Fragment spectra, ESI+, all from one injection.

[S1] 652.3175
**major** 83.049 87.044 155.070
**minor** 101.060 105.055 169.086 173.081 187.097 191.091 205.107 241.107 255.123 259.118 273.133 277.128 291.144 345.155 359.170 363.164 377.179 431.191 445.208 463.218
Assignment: Ion C29H50NO15+, likely [M+NH4]+ of C29H46O15; structure open. tR 9.4 min.
Peak assignments: m/z 83.049 C5H7O+ | m/z 87.044 C4H7O2+ | m/z 101.060 C5H9O2+ | m/z 105.055 C4H9O3+ | m/z 155.070 C8H11O3+ | m/z 169.086 C9H13O3+ | m/z 173.081 C8H13O4+ | m/z 187.097 C9H15O4+ | m/z 191.091 C8H15O5+ | m/z 241.107 C12H17O5+ | m/z 255.123 C13H19O5+ | m/z 259.118 C12H19O6+ | m/z 273.133 C13H21O6+ | m/z 345.155 C16H25O8+ | m/z 359.170 C17H27O8+

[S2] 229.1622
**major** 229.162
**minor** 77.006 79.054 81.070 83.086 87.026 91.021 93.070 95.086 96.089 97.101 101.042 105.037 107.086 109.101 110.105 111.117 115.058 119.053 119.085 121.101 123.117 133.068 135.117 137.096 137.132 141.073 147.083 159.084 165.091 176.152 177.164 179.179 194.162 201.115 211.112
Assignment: Ion C13H25OS+, likely [M+H]+ of C13H24OS; structure open. tR 9.4 min.
Peak assignments: m/z 77.006 C2H5OS+ (loss of C11H20) | m/z 79.054 C6H7+ (loss of C7H18OS) | m/z 81.070 C6H9+ (loss of C7H16OS) | m/z 83.086 C6H11+ (loss of C7H14OS) | m/z 87.026 C4H7S+ (loss of C9H18O) | m/z 91.021 C3H7OS+ (loss of C10H18) | m/z 93.070 C7H9+ (loss of C6H16OS) | m/z 95.086 C7H11+ (loss of C6H14OS) | m/z 97.101 C7H13+ (loss of C6H12OS) | m/z 101.042 C5H9S+ (loss of C8H16O) | m/z 105.037 C4H9OS+ (loss of C9H16) | m/z 107.086 C8H11+ (loss of C5H14OS) | m/z 109.101 C8H13+ (loss of C5H12OS) | m/z 111.117 C8H15+ (loss of C5H10OS) | m/z 115.058 C6H11S+ (loss of C7H14O) | m/z 119.053 C5H11OS+ (loss of C8H14) | m/z 119.085 C9H11+ (loss of C4H14OS) | m/z 121.101 C9H13+ (loss of C4H12OS) | m/z 123.117 C9H15+ (loss of C4H10OS) | m/z 133.068 C6H13OS+ (loss of C7H12) | m/z 135.117 C10H15+ (loss of C3H10OS) | m/z 137.096 C9H13O+ (loss of C4H12S) | m/z 137.132 C10H17+ (loss of C3H8OS) | m/z 141.073 C8H13S+ (loss of C5H12O) | m/z 147.083 C7H15OS+ (loss of C6H10) | m/z 159.084 C8H15OS+ (loss of C5H10) | m/z 177.164 C13H21+ (loss of H4OS) | m/z 179.179 C13H23+ (loss of H2OS) | m/z 229.162 C13H25OS+ (precursor)

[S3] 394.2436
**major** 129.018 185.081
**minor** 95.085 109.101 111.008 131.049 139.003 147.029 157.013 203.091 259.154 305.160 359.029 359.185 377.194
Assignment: Ion C18H36NO8+, likely [M+NH4]+ of C18H32O8; structure open. tR 9.4 min.
Peak assignments: m/z 111.008 C5H3O3+ | m/z 129.018 C5H5O4+ | m/z 131.049 C9H7O+ | m/z 157.013 C6H5O5+ | m/z 185.081 C9H13O4+ | m/z 203.091 C9H15O5+ (loss of C9H21NO3) | m/z 259.154 C13H23O5+ (loss of C5H13NO3)

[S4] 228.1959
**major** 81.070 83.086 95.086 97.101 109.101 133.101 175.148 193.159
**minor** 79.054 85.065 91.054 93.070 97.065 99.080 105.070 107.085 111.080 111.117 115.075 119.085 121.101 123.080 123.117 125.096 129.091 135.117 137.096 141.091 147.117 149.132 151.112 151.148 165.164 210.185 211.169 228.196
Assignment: Composition C13H26NO2+; not identified further. Class: Fatty Acyls. tR 9.4 min.
Peak assignments: m/z 79.054 C6H7+ (loss of C7H19NO2) | m/z 81.070 C6H9+ (loss of C7H17NO2) | m/z 83.086 C6H11+ (loss of C7H15NO2) | m/z 85.065 C5H9O+ (loss of C8H17NO) | m/z 91.054 C7H7+ (loss of C6H19NO2) | m/z 93.070 C7H9+ (loss of C6H17NO2) | m/z 95.086 C7H11+ (loss of C6H15NO2) | m/z 97.065 C6H9O+ (loss of C7H17NO) | m/z 97.101 C7H13+ (loss of C6H13NO2) | m/z 105.070 C8H9+ (loss of C5H17NO2) | m/z 107.085 C8H11+ (loss of C5H15NO2) | m/z 109.101 C8H13+ (loss of C5H13NO2) | m/z 111.080 C7H11O+ (loss of C6H15NO) | m/z 111.117 C8H15+ (loss of C5H11NO2) | m/z 119.085 C9H11+ (loss of C4H15NO2) | m/z 121.101 C9H13+ (loss of C4H13NO2) | m/z 123.080 C8H11O+ (loss of C5H15NO) | m/z 123.117 C9H15+ (loss of C4H11NO2) | m/z 133.101 C10H13+ (loss of C3H13NO2) | m/z 135.117 C10H15+ (loss of C3H11NO2) | m/z 147.117 C11H15+ (loss of C2H11NO2) | m/z 149.132 C11H17+ (loss of C2H9NO2) | m/z 151.112 C10H15O+ (loss of C3H11NO) | m/z 151.148 C11H19+ (loss of C2H7NO2) | m/z 175.148 C13H19+ (loss of 2 H2O + NH3) | m/z 193.159 C13H21O+ (loss of H2O + NH3) | m/z 211.169 C13H23O2+ (loss of NH3) | m/z 228.196 C13H26NO2+ (precursor)

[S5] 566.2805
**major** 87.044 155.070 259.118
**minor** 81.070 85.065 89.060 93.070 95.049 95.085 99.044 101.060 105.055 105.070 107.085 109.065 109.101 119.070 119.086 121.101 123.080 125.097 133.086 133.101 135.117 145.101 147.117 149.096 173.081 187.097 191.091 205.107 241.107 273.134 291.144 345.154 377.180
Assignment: Ion C25H44NO13+, likely [M+NH4]+ of C25H40O13; structure open. tR 9.4 min.
Peak assignments: m/z 87.044 C4H7O2+ | m/z 95.085 C7H11+ | m/z 101.060 C5H9O2+ | m/z 119.070 C5H11O3+ | m/z 155.070 C8H11O3+ | m/z 173.081 C8H13O4+ | m/z 205.107 C9H17O5+ | m/z 241.107 C12H17O5+ | m/z 259.118 C12H19O6+ | m/z 291.144 C13H23O7+ | m/z 345.154 C16H25O8+ | m/z 377.180 C17H29O9+ (loss of C8H15NO4)
Possible structures for C25H40O13 [M+NH4]+ (probability): COC(=O)CC(C)OC(=O)CC(C)OC(=O)CC(C)OC(=O)CC(C)OC(=O)CC(C)OC(=O)CC(C)O (in silico) 16% | other 84%

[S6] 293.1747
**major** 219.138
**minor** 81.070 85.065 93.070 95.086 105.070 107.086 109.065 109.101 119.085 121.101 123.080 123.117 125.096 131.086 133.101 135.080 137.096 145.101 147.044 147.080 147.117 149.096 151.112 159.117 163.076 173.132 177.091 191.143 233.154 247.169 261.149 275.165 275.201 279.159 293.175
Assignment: Composition C17H25O4+; not identified further. tR 9.4 min.
Peak assignments: m/z 85.065 C5H9O+ | m/z 109.101 C8H13+ (loss of C9H12O4) | m/z 163.076 C10H11O2+ (loss of C7H14O2) | m/z 177.091 C11H13O2+ (loss of C6H12O2) | m/z 219.138 C14H19O2+ (loss of C3H6O2) | m/z 233.154 C15H21O2+ (loss of C2H4O2) | m/z 261.149 C16H21O3+ (loss of CH4O) | m/z 293.175 C17H25O4+ (precursor)

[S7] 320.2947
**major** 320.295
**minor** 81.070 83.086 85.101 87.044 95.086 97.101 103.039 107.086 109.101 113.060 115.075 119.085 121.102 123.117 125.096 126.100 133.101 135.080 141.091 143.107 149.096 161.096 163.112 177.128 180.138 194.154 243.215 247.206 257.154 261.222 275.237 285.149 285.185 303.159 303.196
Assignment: Tentative composition C21H38NO+. tR 9.4 min.
Peak assignments: m/z 81.070 C6H9+ | m/z 83.086 C6H11+ | m/z 85.101 C6H13+ | m/z 95.086 C7H11+ | m/z 97.101 C7H13+ | m/z 107.086 C8H11+ | m/z 109.101 C8H13+ | m/z 119.085 C9H11+ | m/z 121.102 C9H13+ (loss of C12H25NO) | m/z 123.117 C9H15+ (loss of C12H23NO) | m/z 125.096 C8H13O+ (loss of C13H25N) | m/z 133.101 C10H13+ (loss of C11H25NO) | m/z 135.080 C9H11O+ (loss of C12H27N) | m/z 149.096 C10H13O+ (loss of C11H25N) | m/z 161.096 C11H13O+ (loss of C10H25N) | m/z 163.112 C11H15O+ (loss of C10H23N) | m/z 177.128 C12H17O+ (loss of C9H21N) | m/z 180.138 C11H18NO+ (loss of C10H20) | m/z 194.154 C12H20NO+ (loss of C9H18) | m/z 247.206 C17H27O+ (loss of C4H11N) | m/z 261.222 C18H29O+ (loss of C3H9N) | m/z 275.237 C19H31O+ (loss of C2H7N) | m/z 320.295 C21H38NO+ (precursor)

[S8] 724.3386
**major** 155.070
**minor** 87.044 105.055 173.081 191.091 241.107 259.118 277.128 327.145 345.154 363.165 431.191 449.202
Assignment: Ion C32H54NO17+, likely [M+NH4]+ of C32H50O17; structure open. tR 9.4 min.
Peak assignments: m/z 87.044 C4H7O2+ | m/z 155.070 C8H11O3+ | m/z 173.081 C8H13O4+ | m/z 191.091 C8H15O5+ | m/z 241.107 C12H17O5+ | m/z 259.118 C12H19O6+ | m/z 277.128 C12H21O7+ | m/z 345.154 C16H25O8+
Possible structures for C32H50O17 [M+NH4]+ (probability): CC(O)CC(=O)OC(C)CC(=O)OC(C)CC(=O)OC(C)CC(=O)OC(C)CC(=O)OC(C)CC(=O)OC(C)CC(=O)OC(C)CC(=O)O (in silico) 24% | other 76%

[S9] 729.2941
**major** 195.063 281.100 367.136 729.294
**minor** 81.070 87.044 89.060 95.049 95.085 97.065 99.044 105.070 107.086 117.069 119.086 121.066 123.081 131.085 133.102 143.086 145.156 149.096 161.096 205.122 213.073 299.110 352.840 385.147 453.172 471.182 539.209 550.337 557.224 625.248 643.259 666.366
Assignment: Ion C32H50NaO17+, likely [M+Na]+ of C32H50O17; structure open. tR 9.4 min.
Peak assignments: m/z 99.044 C5H7O2+ | m/z 195.063 C8H12NaO4+ | m/z 213.073 C8H14NaO5+ | m/z 281.100 C12H18NaO6+ | m/z 299.110 C12H20NaO7+ | m/z 367.136 C16H24NaO8+ | m/z 385.147 C16H26NaO9+ | m/z 453.172 C20H30NaO10+ | m/z 539.209 C24H36NaO12+ (loss of C8H14O5) | m/z 557.224 C26H37O13+ (loss of C6H13NaO4) | m/z 729.294 C32H50NaO17+ (precursor)
Possible structures for C32H50O17 [M+Na]+ (probability): CC(O)CC(=O)OC(C)CC(=O)OC(C)CC(=O)OC(C)CC(=O)OC(C)CC(=O)OC(C)CC(=O)OC(C)CC(=O)OC(C)CC(=O)O (in silico) 23% | other 77%

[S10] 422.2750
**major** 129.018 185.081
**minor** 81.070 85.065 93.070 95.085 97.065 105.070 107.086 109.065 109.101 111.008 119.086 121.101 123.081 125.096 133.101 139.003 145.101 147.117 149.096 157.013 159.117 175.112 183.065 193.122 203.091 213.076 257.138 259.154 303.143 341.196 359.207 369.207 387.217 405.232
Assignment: Ion C20H40NO8+, likely [M+NH4]+ of C20H36O8; structure open. tR 9.5 min.
Peak assignments: m/z 129.018 C5H5O4+ | m/z 157.013 C6H5O5+ | m/z 183.065 C9H11O4+ | m/z 185.081 C9H13O4+ | m/z 259.154 C13H23O5+ (loss of C7H17NO3) | m/z 341.196 C18H29O6+ (loss of C2H11NO2) | m/z 359.207 C18H31O7+ (loss of C2H9NO)

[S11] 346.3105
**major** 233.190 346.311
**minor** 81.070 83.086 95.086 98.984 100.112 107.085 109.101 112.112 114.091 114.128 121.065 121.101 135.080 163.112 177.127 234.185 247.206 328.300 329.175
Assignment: Ion C23H40NO+, likely [M+H]+ of C23H39NO; structure open. tR 9.5 min.
Peak assignments: m/z 83.086 C6H11+ | m/z 100.112 C6H14N+ | m/z 114.091 C6H12NO+ | m/z 114.128 C7H16N+ | m/z 121.065 C8H9O+ | m/z 135.080 C9H11O+ | m/z 163.112 C11H15O+ (loss of C12H25N) | m/z 177.127 C12H17O+ (loss of C11H23N) | m/z 233.190 C16H25O+ (loss of C7H15N) | m/z 234.185 C15H24NO+ (loss of C8H16) | m/z 247.206 C17H27O+ (loss of C6H13N) | m/z 346.311 C23H40NO+ (precursor)

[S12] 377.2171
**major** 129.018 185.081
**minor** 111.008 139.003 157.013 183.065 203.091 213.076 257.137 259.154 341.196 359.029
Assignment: Ion C18H33O8+, likely [M+H]+ of C18H32O8; structure open. tR 9.5 min.
Peak assignments: m/z 111.008 C5H3O3+ | m/z 129.018 C5H5O4+ | m/z 157.013 C6H5O5+ | m/z 185.081 C9H13O4+ (loss of C9H20O4) | m/z 341.196 C18H29O6+ (loss of 2 H2O)

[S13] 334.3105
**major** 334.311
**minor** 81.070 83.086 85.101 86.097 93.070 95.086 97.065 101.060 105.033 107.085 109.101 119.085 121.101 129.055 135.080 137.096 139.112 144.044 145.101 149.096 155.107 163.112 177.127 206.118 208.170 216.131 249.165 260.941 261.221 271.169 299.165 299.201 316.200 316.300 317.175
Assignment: Composition C22H40NO+; not identified further. tR 9.5 min.
Peak assignments: m/z 81.070 C6H9+ | m/z 83.086 C6H11+ | m/z 85.101 C6H13+ | m/z 86.097 C5H12N+ | m/z 93.070 C7H9+ | m/z 95.086 C7H11+ | m/z 97.065 C6H9O+ | m/z 105.033 C7H5O+ | m/z 107.085 C8H11+ | m/z 109.101 C8H13+ | m/z 119.085 C9H11+ | m/z 121.101 C9H13+ | m/z 135.080 C9H11O+ (loss of C13H29N) | m/z 137.096 C9H13O+ (loss of C13H27N) | m/z 139.112 C9H15O+ (loss of C13H25N) | m/z 145.101 C11H13+ (loss of C11H27NO) | m/z 149.096 C10H13O+ (loss of C12H27N) | m/z 177.127 C12H17O+ (loss of C10H23N) | m/z 208.170 C13H22NO+ (loss of C9H18) | m/z 261.221 C18H29O+ (loss of C4H11N) | m/z 316.300 C22H38N+ (loss of H2O) | m/z 334.311 C22H40NO+ (precursor)

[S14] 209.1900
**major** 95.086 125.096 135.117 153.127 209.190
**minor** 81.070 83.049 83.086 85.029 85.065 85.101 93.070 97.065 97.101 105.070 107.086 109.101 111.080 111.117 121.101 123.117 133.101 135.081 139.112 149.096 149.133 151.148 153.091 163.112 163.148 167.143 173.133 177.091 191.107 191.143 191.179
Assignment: Composition C14H25O+; not identified further. tR 9.5 min.
Peak assignments: m/z 81.070 C6H9+ (loss of C8H16O) | m/z 83.049 C5H7O+ (loss of C9H18) | m/z 83.086 C6H11+ (loss of C8H14O) | m/z 85.065 C5H9O+ (loss of C9H16) | m/z 85.101 C6H13+ (loss of C8H12O) | m/z 93.070 C7H9+ (loss of C7H16O) | m/z 95.086 C7H11+ (loss of C7H14O) | m/z 97.065 C6H9O+ (loss of C8H16) | m/z 97.101 C7H13+ (loss of C7H12O) | m/z 105.070 C8H9+ (loss of C6H16O) | m/z 107.086 C8H11+ (loss of C6H14O) | m/z 109.101 C8H13+ (loss of C6H12O) | m/z 111.080 C7H11O+ (loss of C7H14) | m/z 111.117 C8H15+ (loss of C6H10O) | m/z 121.101 C9H13+ (loss of C5H12O) | m/z 123.117 C9H15+ (loss of C5H10O) | m/z 125.096 C8H13O+ (loss of C6H12) | m/z 135.117 C10H15+ (loss of C4H10O) | m/z 139.112 C9H15O+ (loss of C5H10) | m/z 149.133 C11H17+ (loss of C3H8O) | m/z 151.148 C11H19+ (loss of C3H6O) | m/z 153.127 C10H17O+ (loss of C4H8) | m/z 163.148 C12H19+ (loss of C2H6O) | m/z 167.143 C11H19O+ (loss of C3H6) | m/z 191.179 C14H23+ (loss of H2O) | m/z 209.190 C14H25O+ (precursor)

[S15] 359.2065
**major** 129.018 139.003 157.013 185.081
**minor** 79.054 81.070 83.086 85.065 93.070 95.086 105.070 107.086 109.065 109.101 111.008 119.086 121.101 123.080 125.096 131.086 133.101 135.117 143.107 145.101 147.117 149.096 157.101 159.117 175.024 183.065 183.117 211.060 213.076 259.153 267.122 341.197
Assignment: Composition C18H31O7+; not identified further. tR 9.6 min.
Peak assignments: m/z 81.070 C6H9+ | m/z 95.086 C7H11+ | m/z 111.008 C5H3O3+ | m/z 129.018 C5H5O4+ | m/z 157.013 C6H5O5+ | m/z 183.065 C9H11O4+ (loss of C9H20O3) | m/z 185.081 C9H13O4+ (loss of C9H18O3) | m/z 213.076 C10H13O5+ (loss of C8H18O2)

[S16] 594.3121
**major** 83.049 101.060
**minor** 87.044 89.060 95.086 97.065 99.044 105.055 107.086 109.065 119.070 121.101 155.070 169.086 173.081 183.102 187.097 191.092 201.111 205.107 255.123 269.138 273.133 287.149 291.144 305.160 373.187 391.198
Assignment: Ion C27H48NO13+, likely [M+NH4]+ of C27H44O13; structure open. tR 9.6 min.
Peak assignments: m/z 83.049 C5H7O+ | m/z 87.044 C4H7O2+ | m/z 101.060 C5H9O2+ | m/z 155.070 C8H11O3+ | m/z 169.086 C9H13O3+ | m/z 183.102 C10H15O3+ | m/z 187.097 C9H15O4+ | m/z 273.133 C13H21O6+

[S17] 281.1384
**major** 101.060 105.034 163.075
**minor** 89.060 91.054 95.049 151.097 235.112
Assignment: Ion C15H21O5+, likely [M+H]+ of C15H20O5; structure open. tR 9.6 min.
Peak assignments: m/z 101.060 C5H9O2+ (loss of C10H12O3) | m/z 105.034 C7H5O+ (loss of C8H16O4) | m/z 163.075 C10H11O2+ (loss of C5H10O3)

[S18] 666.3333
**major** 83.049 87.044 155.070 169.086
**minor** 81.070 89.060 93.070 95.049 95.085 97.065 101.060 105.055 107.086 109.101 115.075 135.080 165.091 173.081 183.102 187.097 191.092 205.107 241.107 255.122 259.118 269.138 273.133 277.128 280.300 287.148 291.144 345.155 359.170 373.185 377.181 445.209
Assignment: Ion C30H52NO15+, likely [M+NH4]+ of C30H48O15; structure open. Class: Carboxylic acids and derivatives. tR 9.6 min.
Peak assignments: m/z 83.049 C5H7O+ | m/z 87.044 C4H7O2+ | m/z 97.065 C6H9O+ | m/z 101.060 C5H9O2+ | m/z 105.055 C4H9O3+ | m/z 115.075 C6H11O2+ | m/z 155.070 C8H11O3+ | m/z 169.086 C9H13O3+ | m/z 173.081 C8H13O4+ | m/z 183.102 C10H15O3+ | m/z 187.097 C9H15O4+ | m/z 191.092 C8H15O5+ | m/z 241.107 C12H17O5+ | m/z 255.122 C13H19O5+ | m/z 259.118 C12H19O6+ | m/z 273.133 C13H21O6+ | m/z 280.300 C19H38N+ | m/z 345.155 C16H25O8+ | m/z 359.170 C17H27O8+

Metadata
Source given for the study: environmental samples
Mass spectrometer: Q Exactive
Study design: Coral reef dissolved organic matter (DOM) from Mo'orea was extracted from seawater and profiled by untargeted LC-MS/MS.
Setting: coral reef, Mo'orea
Method: Q Exactive LC-MS/MS, PPL extract
Material: seawater DOM (PPL extract)
Project: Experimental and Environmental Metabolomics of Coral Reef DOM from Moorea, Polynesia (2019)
